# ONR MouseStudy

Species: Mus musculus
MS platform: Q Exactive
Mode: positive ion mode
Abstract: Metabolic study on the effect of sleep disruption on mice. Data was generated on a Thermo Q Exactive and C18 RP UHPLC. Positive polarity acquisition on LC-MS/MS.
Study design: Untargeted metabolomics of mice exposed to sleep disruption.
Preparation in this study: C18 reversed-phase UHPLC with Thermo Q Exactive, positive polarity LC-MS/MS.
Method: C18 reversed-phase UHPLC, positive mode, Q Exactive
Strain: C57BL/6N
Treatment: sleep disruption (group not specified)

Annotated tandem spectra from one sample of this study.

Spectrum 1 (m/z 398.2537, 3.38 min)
Tall [above 30% of base peak]: 398.2540 [precursor], 135.0804 [C9H11O+], 85.0286 [C4H5O2+]. Medium [5-30%]: 381.3117, 219.1382 [C14H19O2+], 201.1274 [C14H17O+], 183.1167 [C14H15+], 173.1324 [C13H17+], 159.1170 [C12H15+], 144.1021 [C7H14NO2+], 131.0854 [C10H11+], 131.0703 [C6H11O3+], 121.0648 [C8H9O+], 93.0699 [C7H9+], 81.0701 [C6H9+], 79.0545 [C6H7+], 72.0811 [C4H10N+], 60.0813 [C3H10N+].
Result: acylcarnitine; CAR 14:3;O2; C21H35NO6; [M+H]+.

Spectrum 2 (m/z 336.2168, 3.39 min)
Tall [above 30% of base peak]: 336.2171 [precursor], 85.0286 [C4H5O2+]. Medium [5-30%]: 277.1439 [C16H21O4+ (C3H9N lost)], 255.0655, 175.1121 [C12H15O+], 165.0913 [C10H13O2+], 157.0496 [C7H9O4+], 147.1169 [C11H15+], 119.0857 [C9H11+], 105.0700 [C8H9+], 81.0701 [C6H9+], 60.0813 [C3H10N+]. Short [below 5%]: 107.0855, 95.0856, 93.0701, 91.0544 [C7H7+], 86.0319, 55.0547.
Result: Composition C19H30NO4+; not identified further. Likely class: Fatty Acyls. (p = 1.00)

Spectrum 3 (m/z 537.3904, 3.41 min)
Tall [above 30% of base peak]: 537.3901 [precursor], 147.1128 [C6H15N2O2+], 130.0863 [C6H12NO2+], 129.1023 [C6H13N2O+], 84.0809 [C5H10N+]. Medium [5-30%]: 519.3793 [C30H51N2O5+ (H2O lost)], 501.3691 [C30H49N2O4+ (2 H2O lost)], 484.3609, 483.3584 [C30H47N2O3+ (3 H2O lost)], 338.2561, 337.2526, 319.2417, 227.1436 [C16H19O+], 213.1644 [C16H21+], 209.1325 [C16H17+], 128.0707 [C6H10NO2+], 95.0857 [C7H11+]. Short [below 5%]: 199.1479 [C15H19+].
Result: Lys-CA, C30H52N2O6, [M+H]+, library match (level 2). SMILES CC(CCC(=O)NC(CCCCN)C(=O)O)C1CCC2C3C(O)CC4CC(O)CCC4(C)C3CC(O)C12C Ambiguous: Lys-bMCA (CC(CCC(=O)NC(CCCCN)C(=O)O)C1CCC2C3C(O)C(O)C4CC(O)CCC4(C)C3CCC12C) fits too.

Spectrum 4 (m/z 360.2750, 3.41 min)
Tall [above 30% of base peak]: 360.2746 [precursor], 85.0286 [C4H5O2+]. Medium [5-30%]: 283.1900 [C16H27O4+ (C3H11NO lost)], 163.1482 [C12H19+], 135.1167 [C10H15+], 133.1012 [C10H13+], 121.1011, 119.0857 [C9H11+], 109.1013 [C8H13+], 107.0857 [C8H11+], 105.0698 [C8H9+], 97.0648 [C6H9O+], 95.0854 [C7H11+], 93.0700 [C7H9+], 86.0966 [C5H12N+], 83.0857 [C6H11+], 81.0700 [C6H9+], 60.0813 [C3H10N+].
Result: Fragments are those of a acylcarnitine. Mass fits CAR 12:0;O, C19H37NO5, as [M+H]+.

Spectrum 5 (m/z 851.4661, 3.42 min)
Tall [above 30% of base peak]: 413.2762, 282.1808 [C14H24N3O3+], 169.0973 [C8H13N2O2+], 141.1023 [C7H13N2O+], 120.0808 [C8H10N+], 86.0966 [C5H12N+], 70.0655 [C4H8N+]. Medium [5-30%]: 414.2793, 411.2026, 292.1290, 274.1189 [C14H16N3O3+], 245.1860 [C12H25N2O3+], 235.1086 [C12H15N2O3+], 217.0976 [C12H13N2O2+], 207.1125 [C11H15N2O2+], 185.1290 [C9H17N2O2+], 170.1008, 157.1336 [C8H17N2O+].
Result: Composition C43H63N8O10+; not identified further. (p = 0.90)

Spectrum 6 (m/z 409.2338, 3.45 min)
Tall [above 30% of base peak]: 355.2629, 293.2103, 277.2157 [C18H29O2+], 263.0798, 159.1171 [C12H15+], 147.1174 [C11H15+], 147.0441 [C9H7O2+], 133.1010 [C10H13+], 121.1014, 119.0852 [C9H11+], 109.1016 [C8H13+], 107.0855 [C8H11+], 105.0700 [C8H9+], 95.0856 [C7H11+], 93.0700 [C7H9+], 85.0285 [C4H5O2+], 81.0701 [C6H9+]. Medium [5-30%]: 281.0928.
Result: Composition C24H34NaO4+; not identified further. Another ion of the same compound would help confirm this. (p = 0.92)

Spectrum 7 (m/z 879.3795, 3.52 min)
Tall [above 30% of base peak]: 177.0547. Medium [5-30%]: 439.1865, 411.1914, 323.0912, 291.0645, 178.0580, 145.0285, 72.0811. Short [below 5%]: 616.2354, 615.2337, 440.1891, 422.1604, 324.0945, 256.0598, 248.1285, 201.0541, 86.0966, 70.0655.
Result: Not annotated.

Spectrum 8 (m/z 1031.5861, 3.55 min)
Tall [above 30% of base peak]: 480.2784, 462.2675, 337.2525, 126.0219 [C2H8NO3S+]. Medium [5-30%]: 498.2882, 481.2798, 463.2704, 338.2557, 319.2413, 227.1436 [C16H19O+], 213.1634 [C16H21+], 209.1322, 208.0638 [C7H14NO4S+], 199.1483 [C15H19+], 159.1167 [C12H15+], 145.1013 [C11H13+], 86.0964 [C5H12N+]. Short [below 5%]: 70.0654.
Result: Composition C52H91N2O14S2+; not identified further. Likely class: Steroids and steroid derivatives. (p = 1.00).
Possible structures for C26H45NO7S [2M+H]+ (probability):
  30% Taurocholic acid, CC(CCC(=O)NCCS(=O)(=O)O)C1CCC2C3C(O)CC4CC(O)CCC4(C)C3CC(O)C12C
  70% other

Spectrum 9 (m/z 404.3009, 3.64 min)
Tall [above 30% of base peak]: 404.3006 [precursor], 369.2423, 351.2322, 95.0855 [C7H11+], 85.0285 [C4H5O2+]. Medium [5-30%]: 387.2526, 333.2213, 207.1744 [C14H23O+], 197.1899 [C13H25O+], 197.1323 [C15H17+], 189.1636 [C14H21+], 133.1011 [C10H13+], 123.1168 [C9H15+], 121.1011, 109.1012 [C8H13+], 107.0856 [C8H11+], 81.0700 [C6H9+], 60.0812 [C3H10N+].
Result: [M+H]+ of CAR 14:0;O2, C21H41NO6 (rule-based lipid annotation).

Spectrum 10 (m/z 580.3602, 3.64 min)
Tall [above 30% of base peak]: 527.3111 [C30H43N2O6+ (2 H2O + NH3 lost)], 509.3004 [C30H41N2O5+ (H9NO3 lost)], 337.2521 [C24H33O+], 319.2420, 191.0662, 173.0558 [C6H9N2O4+], 159.1170 [C12H15+], 133.0607 [C4H9N2O3+]. Medium [5-30%]: 394.2735 [C23H38O5+•], 355.2630 [C24H35O2+], 338.2568, 213.1635 [C16H21+], 209.1326 [C16H17+], 199.1478 [C15H19+], 161.1327 [C12H17+], 147.1167 [C11H15+], 145.1011 [C11H13+], 145.0606 [C5H9N2O3+].
Result: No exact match. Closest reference: Asn-aMCA, CC(CCC(=O)NC(CC(N)=O)C(=O)O)C1CCC2C3C(O)C(O)C4CC(O)CCC4(C)C3CCC12C ([M+H]+ 523.3378), shifted by +57.0215 (+C2H3NO). That gives C30H49N3O8 ([M+H]+). Treat the relationship as a lead only.

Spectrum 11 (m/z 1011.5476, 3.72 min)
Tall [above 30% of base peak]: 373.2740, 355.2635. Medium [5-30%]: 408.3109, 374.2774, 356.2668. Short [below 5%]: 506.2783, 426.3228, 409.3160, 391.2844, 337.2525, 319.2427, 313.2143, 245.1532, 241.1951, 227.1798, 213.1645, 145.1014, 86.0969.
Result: Unassigned.

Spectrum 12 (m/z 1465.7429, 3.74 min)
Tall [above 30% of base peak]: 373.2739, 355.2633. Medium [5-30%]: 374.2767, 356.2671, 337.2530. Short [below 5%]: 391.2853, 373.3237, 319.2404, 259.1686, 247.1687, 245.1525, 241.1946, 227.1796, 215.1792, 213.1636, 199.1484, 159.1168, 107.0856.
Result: No annotation.

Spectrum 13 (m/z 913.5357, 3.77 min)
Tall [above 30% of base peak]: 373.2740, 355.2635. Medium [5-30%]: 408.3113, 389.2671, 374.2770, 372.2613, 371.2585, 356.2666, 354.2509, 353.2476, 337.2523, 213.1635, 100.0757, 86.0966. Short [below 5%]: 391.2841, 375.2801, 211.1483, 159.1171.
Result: No annotation.

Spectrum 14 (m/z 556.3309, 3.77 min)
Tall [above 30% of base peak]: 520.3081 [C29H46NO5S+ (2 H2O lost)], 502.2986 [C29H44NO4S+ (3 H2O lost)], 413.2658, 395.2948 [C27H39O2+], 377.2838 [C27H37O+], 269.1894 [C19H25O+], 253.1946 [C19H25+], 161.1325 [C12H17+], 159.1169 [C12H15+], 126.0220 [C2H8NO3S+], 95.0856 [C7H11+], 81.0701 [C6H9+]. Medium [5-30%]: 503.3012 [C26H47O7S+ (C3H3N lost)], 367.2994 [C26H39O+], 147.1169 [C11H15+], 133.1012 [C10H13+], 109.1012 [C8H13+], 107.0854 [C8H11+].
Result: Ion C29H50NO7S+, likely [M+H]+ of C29H49NO7S; structure open. (p = 0.85)

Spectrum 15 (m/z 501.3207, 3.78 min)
Tall [above 30% of base peak]: 187.1482 [C14H19+], 185.1331, 175.1484 [C13H19+], 173.1323 [C13H17+], 161.1327 [C12H17+], 159.1169 [C12H15+], 157.1013 [C12H13+], 147.1168 [C11H15+], 145.1012 [C11H13+], 135.1170 [C10H15+], 133.1012 [C10H13+], 121.1013, 119.0855 [C9H11+], 109.1013 [C8H13+], 107.0856 [C8H11+], 95.0855 [C7H11+], 95.0491, 81.0701 [C6H9+].
Result: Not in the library, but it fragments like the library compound (CC1(C(=O)O)CCC2(C)CCC3(C)C(=C2C1)CC(=O)C1C2(C)CCC(=O)C(C)(C)C2CCC13C) offset by +31.9898 = +O2. That gives C30H44O6 ([M+H]+). Likely change: two more oxygens. The formula is firmer than the structure.

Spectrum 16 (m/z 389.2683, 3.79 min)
Tall [above 30% of base peak]: 371.2581 [C24H35O3+ (H2O lost)], 353.2476 [C24H33O2+ (2 H2O lost)]. Medium [5-30%]: 372.2612, 354.2511, 335.2367 [C24H31O+ (3 H2O lost)], 271.1691 [C18H23O2+], 245.1535 [C16H21O2+], 211.1481 [C16H19+], 197.1325 [C15H17+], 185.1326 [C14H17+], 159.1168 [C12H15+], 157.1013 [C12H13+], 145.1011 [C11H13+], 121.1012, 107.0855 [C8H11+], 101.0598, 95.0855 [C7H11+], 81.0700.
Result: 3alpha,6beta,7beta,12alpha-Tetrahydroxy-5beta-cholan-24-oic Acid, C24H40O6, [M+H-2H2O]+, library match (level 2). SMILES CC(CCC(=O)O)C1CCC2C3C(O)C(O)C4CC(O)CCC4(C)C3CC(O)C12C Alternative with the same formula: 1beta-Hydroxycholic acid (CC(CCC(=O)O)C1CCC2C3C(O)CC4CC(O)CC(O)C4(C)C3CC(O)C12C). Class: Steroids and steroid derivatives.

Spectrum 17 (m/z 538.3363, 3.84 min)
Tall [above 30% of base peak]: 484.3062 [C29H42NO5+ (3 H2O lost)], 337.2520, 148.0604 [C5H10NO4+], 130.0499 [C5H8NO3+]. Medium [5-30%]: 502.3163 [C29H44NO6+ (2 H2O lost)], 485.3088, 338.2555, 319.2416, 227.1436 [C16H19O+], 213.1643 [C16H21+], 209.1325 [C16H17+], 159.1170 [C12H15+], 109.1012 [C8H13+], 107.0856 [C8H11+], 102.0551 [C4H8NO2+], 95.0855 [C7H11+], 84.0446 [C4H6NO+], 81.0701 [C6H9+].
Result: Glu-CA, CC(CCC(=O)NC(CCC(=O)O)C(=O)O)C1CCC2C3C(O)CC4CC(O)CCC4(C)C3CC(O)C12C or a close isomer (C29H47NO8, [M+H]+). Likely class: Steroids and steroid derivatives. (p = 0.96).
Possible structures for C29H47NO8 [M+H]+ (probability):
  37% Glu-CA, CC(CCC(=O)NC(CCC(=O)O)C(=O)O)C1CCC2C3C(O)CC4CC(O)CCC4(C)C3CC(O)C12C
  63% other

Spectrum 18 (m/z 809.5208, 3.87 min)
Tall [above 30% of base peak]: 405.2636 [C24H37O5+], 369.2426 [C24H33O3+]. Medium [5-30%]: 406.2670, 370.2457, 351.2322 [C24H31O2+], 333.2208 [C24H29O+], 227.1433 [C16H19O+], 209.1327 [C16H17+], 97.0648 [C6H9O+]. Short [below 5%]: 387.2525 [C24H35O4+], 352.2334, 334.2241, 315.2104, 311.1994, 293.1890, 268.1813, 241.1579, 145.1010.
Result: Composition C48H73O10+; not identified further. Likely class: Steroids and steroid derivatives. (p = 0.96)

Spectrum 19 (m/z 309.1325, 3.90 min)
Tall [above 30% of base peak]: 291.1220 [C16H19O5+ (H2O lost)], 277.1065 [C15H17O5+ (CH4O lost)], 263.1274 [C15H19O4+ (CH2O2 lost)], 259.0961 [C15H15O4+ (CH6O2 lost)], 231.1015 [C14H15O3+ (C2H6O3 lost)], 217.0860 [C13H13O3+ (C3H8O3 lost)], 199.0752 [C13H11O2+], 197.0807 [C10H13O4+], 195.1015 [C11H15O3+]. Medium [5-30%]: 309.1328 [precursor], 292.1259, 273.1117 [C16H17O4+ (2 H2O lost)], 249.1120 [C14H17O4+ (C2H4O2 lost)], 247.0963 [C14H15O4+ (C2H6O2 lost)], 241.0859 [C15H13O3+ (CH8O3 lost)], 227.0703 [C14H11O3+ (C2H10O3 lost)], 203.1066 [C13H15O2+], 189.0909 [C12H13O2+].
Result: Ion C16H21O6+; neutral C16H20O6, RDBE 7; structure open.

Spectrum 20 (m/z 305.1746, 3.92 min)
Tall [above 30% of base peak]: 191.1065 [C12H15O2+], 189.0909 [C12H13O2+], 151.0754 [C9H11O2+]. Medium [5-30%]: 305.1742 [precursor], 287.1642 [C18H23O3+ (H2O lost)], 269.1534 [C18H21O2+ (2 H2O lost)], 259.1688 [C17H23O2+ (CH2O2 lost)], 224.1242, 203.1066 [C13H15O2+], 177.0911 [C11H13O2+], 175.0757 [C11H11O2+], 163.0755 [C10H11O2+], 152.0789, 121.1010, 97.1012 [C7H13+], 95.0856 [C7H11+], 93.0699 [C7H9+], 81.0700 [C6H9+].
Result: Composition C18H25O4+; not identified further. (p = 1.00)

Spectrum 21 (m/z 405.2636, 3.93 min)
Tall [above 30% of base peak]: 405.2644 [precursor], 387.2529 [C24H35O4+ (H2O lost)], 371.2577, 369.2425 [C24H33O3+ (2 H2O lost)], 353.2477, 351.2315 [C24H31O2+ (3 H2O lost)], 175.1117 [C12H15O+], 173.0960 [C12H13O+]. Medium [5-30%]: 370.2453, 352.2353, 333.2203, 211.1478 [C16H19+], 209.1328 [C16H17+], 159.1168 [C12H15+], 145.1011 [C11H13+], 121.1010, 95.0855 [C7H11+], 81.0700 [C6H9+].
Result: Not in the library, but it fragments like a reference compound (COC(=O)CCC(C)C1CCC2C3C(=O)C(O)C4CC(O)CCC4(C)C3CCC12C) offset by -16.0313 = -CH4. Likely C24H36O5, observed as [M+H]+. The formula is firmer than the structure.

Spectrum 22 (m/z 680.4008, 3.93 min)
Tall [above 30% of base peak]: 488.3444, 487.3417 [C30H47O5+], 441.3362 [C29H45O3+], 149.0961 [C10H13O+], 109.1011 [C8H13+]. Medium [5-30%]: 469.3310 [C30H45O4+], 442.3395, 423.3264 [C29H43O2+], 233.1533 [C15H21O2+], 217.1590 [C15H21O+], 201.1637 [C15H21+], 199.1478 [C15H19+], 187.1481 [C14H19+], 185.1323 [C14H17+], 175.1480 [C13H19+], 161.1327 [C12H17+], 135.1168 [C10H15+], 95.0855 [C7H11+].
Result: Ion C36H58NO11+, likely [M+NH4]+ of C36H54O11; structure open. (p = 0.98)

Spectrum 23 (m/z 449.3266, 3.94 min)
Tall [above 30% of base peak]: 449.3255 [precursor], 355.2633 [C24H35O2+ (C3H10O3 lost)], 271.2052 [C19H27O+], 253.1949, 159.1169 [C12H15+], 147.1168 [C11H15+], 145.1013 [C11H13+], 107.0855 [C8H11+], 99.0804 [C6H11O+], 95.0854 [C7H11+], 81.0701 [C6H9+]. Medium [5-30%]: 413.3062 [C27H41O3+ (2 H2O lost)], 401.3041 [C26H41O3+ (CH4O2 lost)], 161.1324 [C12H17+], 125.0963 [C8H13O+], 121.1009, 119.0855 [C9H11+], 109.1012 [C8H13+].
Result: Composition C27H45O5+; not identified further. (p = 0.99)

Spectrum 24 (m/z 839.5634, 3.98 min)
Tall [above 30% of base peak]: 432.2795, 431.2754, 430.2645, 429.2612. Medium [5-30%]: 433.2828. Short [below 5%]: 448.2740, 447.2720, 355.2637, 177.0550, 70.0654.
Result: Composition C48H80NaO10+; not identified further. (p = 1.00)

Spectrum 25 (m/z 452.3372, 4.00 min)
Tall [above 30% of base peak]: 173.1323 [C13H17+], 159.1168 [C12H15+], 147.1171 [C11H15+], 133.1011 [C10H13+], 121.1011, 119.0855 [C9H11+], 109.1010 [C8H13+], 107.0854 [C8H11+], 95.0855 [C7H11+], 85.0285 [C4H5O2+], 81.0699 [C6H9+], 60.0812 [C3H10N+]. Medium [5-30%]: 452.3374 [precursor], 201.1635 [C15H21+], 187.1490 [C14H19+], 161.1321 [C12H17+], 145.1015 [C11H13+], 93.0699 [C7H9+].
Result: CAR 19:3;O, C26H45NO5, [M+H]+; acylcarnitine by its class-specific fragments.

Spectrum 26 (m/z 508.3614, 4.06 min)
Tall [above 30% of base peak]: 454.3315 [C29H44NO3+ (3 H2O lost)], 118.0862 [C5H12NO2+], 100.0757 [C5H10NO+]. Medium [5-30%]: 472.3422 [C29H46NO4+ (2 H2O lost)], 455.3347, 338.2556, 337.2522, 319.2415, 227.1790 [C17H23+], 227.1434 [C16H19O+], 213.1638 [C16H21+], 209.1325 [C16H17+], 200.1281 [C10H18NO3+], 101.0597 [C5H9O2+]. Short [below 5%]: 490.3522 [C29H48NO5+ (H2O lost)], 473.3458, 199.1480 [C15H19+], 101.0789.
Result: Val-CA, CC(C)C(NC(=O)CCC(C)C1CCC2C3C(O)CC4CC(O)CCC4(C)C3CC(O)C12C)C(=O)O or a close isomer (C29H49NO6, [M+H]+). Likely class: Steroids and steroid derivatives. (p = 0.94)

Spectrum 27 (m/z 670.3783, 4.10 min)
Tall [above 30% of base peak]: 494.3474 [C28H48NO6+], 333.2420 [C21H33O3+], 123.0440 [C7H7O2+], 85.0285 [C4H5O2+]. Medium [5-30%]: 670.3793 [precursor], 495.3509, 435.2744 [C25H39O6+], 334.2451, 144.1021 [C7H14NO2+], 141.0182 [C6H5O4+], 60.0812 [C3H10N+]. Short [below 5%]: 305.2474 [C20H33O2+], 163.0755 [C10H11O2+], 149.0599, 124.0473, 113.0234, 111.0439, 73.0286.
Result: Ion C34H56NO12+, likely [M+H]+ of C34H55NO12; structure open. Likely class: Fatty Acyls. (p = 0.92).
Possible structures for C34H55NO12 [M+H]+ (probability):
  22% C[N+](C)(C)CC(CC(=O)[O-])OC(=O)CCCCCCCCCCCCCCc1cc(O)cc(OC2OC(C(=O)O)C(O)C(O)C2O)c1 (in silico)
  78% other

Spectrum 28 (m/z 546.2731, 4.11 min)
Tall [above 30% of base peak]: 467.3194, 466.3162 [C26H44NO6+ (SO3 lost)], 305.2103 [C19H29O3+], 123.0440 [C7H7O2+], 85.0285 [C4H5O2+]. Medium [5-30%]: 407.2433 [C23H35O6+], 306.2137, 144.1018 [C7H14NO2+], 140.0681, 60.0812 [C3H10N+]. Short [below 5%]: 408.2455, 277.2157, 163.0754 [C10H11O2+], 149.0600, 124.0474, 111.0439, 95.0857, 86.0318.
Result: Ion C26H44NO9S+, likely [M+H]+ of C26H43NO9S; structure open. (p = 0.96).
Possible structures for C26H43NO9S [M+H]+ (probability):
  22% C[N+](C)(C)CC(CC(=O)[O-])OC(=O)CCCCCCCCCCCCc1cc(O)cc(OS(=O)(=O)O)c1 (in silico)
  78% other

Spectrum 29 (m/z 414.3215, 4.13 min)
Tall [above 30% of base peak]: 414.3217 [precursor], 85.0285 [C4H5O2+]. Medium [5-30%]: 69.0702 [C5H9+], 60.0812 [C3H10N+]. Short [below 5%]: 217.1952, 161.1327, 144.1020, 135.1166, 123.1167, 121.1011, 109.1012, 97.1012, 95.0855 [C7H11+], 86.0318, 83.0857 [C6H11+], 81.0700 [C6H9+], 67.0546, 55.0547.
Result: acylcarnitine; CAR 16:1;O; C23H43NO5; [M+H]+.
